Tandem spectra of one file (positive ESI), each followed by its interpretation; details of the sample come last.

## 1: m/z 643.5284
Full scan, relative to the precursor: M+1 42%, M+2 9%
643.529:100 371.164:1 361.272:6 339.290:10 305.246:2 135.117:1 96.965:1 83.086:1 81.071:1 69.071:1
The ion is C39H72NaO5+. Estimated probability 0.98. RT 13.4 min. CE 27.5.

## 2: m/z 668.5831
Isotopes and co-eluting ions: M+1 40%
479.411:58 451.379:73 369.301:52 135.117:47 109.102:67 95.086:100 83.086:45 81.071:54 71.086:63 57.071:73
[M+NH4]+ of TG 37:1, C40H74O6 (rule-based lipid annotation). RT 14.2 min. CE 27.5.

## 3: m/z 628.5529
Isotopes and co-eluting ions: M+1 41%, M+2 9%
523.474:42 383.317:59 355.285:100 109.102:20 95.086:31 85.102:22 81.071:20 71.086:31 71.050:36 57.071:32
C37H74NO6+; most likely C37H70O6 as [M+NH4]+. No structure assigned. Estimated probability 0.99. RT 14.1 min. CE 27.5.

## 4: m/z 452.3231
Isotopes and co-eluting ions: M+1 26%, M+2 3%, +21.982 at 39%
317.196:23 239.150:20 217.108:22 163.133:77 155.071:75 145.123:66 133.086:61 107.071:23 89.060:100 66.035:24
The ion is C22H46NO8+. Estimated probability 0.99. RT 13.3 min. CE 27.5.

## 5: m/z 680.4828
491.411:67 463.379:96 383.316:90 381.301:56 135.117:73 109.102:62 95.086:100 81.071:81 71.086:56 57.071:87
The ion is C42H67NO4P+. Another ion of the same compound would help confirm this. Estimated probability 0.96. RT 13.7 min. CE 27.5.

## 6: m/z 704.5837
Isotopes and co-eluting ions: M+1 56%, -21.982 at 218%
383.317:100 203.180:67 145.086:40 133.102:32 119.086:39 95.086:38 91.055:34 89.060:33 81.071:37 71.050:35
C43H78NO6+; most likely C43H74O6 as [M+NH4]+. No structure assigned. Likely class: Glycerolipids. Estimated probability 0.98. RT 13.8 min. CE 27.5.

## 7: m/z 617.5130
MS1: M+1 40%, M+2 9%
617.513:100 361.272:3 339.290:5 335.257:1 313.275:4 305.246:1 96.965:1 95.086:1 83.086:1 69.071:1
The ion is C37H70NaO5+. Estimated probability 1.00. RT 13.6 min. CE 27.5.

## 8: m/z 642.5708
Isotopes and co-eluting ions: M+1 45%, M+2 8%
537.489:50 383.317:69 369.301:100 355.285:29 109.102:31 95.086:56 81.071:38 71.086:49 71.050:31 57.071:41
triacylglycerol; TG 35:0; C38H72O6; [M+NH4]+. RT 14.5 min. CE 27.5.

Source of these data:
Source: Homo sapiens
Mass spectrometer: Thermo Q Exactive Orbitrap
Clinical group: healthy
Material: adipose tissue
Extract: hexane phase (neutral lipids)
Sample: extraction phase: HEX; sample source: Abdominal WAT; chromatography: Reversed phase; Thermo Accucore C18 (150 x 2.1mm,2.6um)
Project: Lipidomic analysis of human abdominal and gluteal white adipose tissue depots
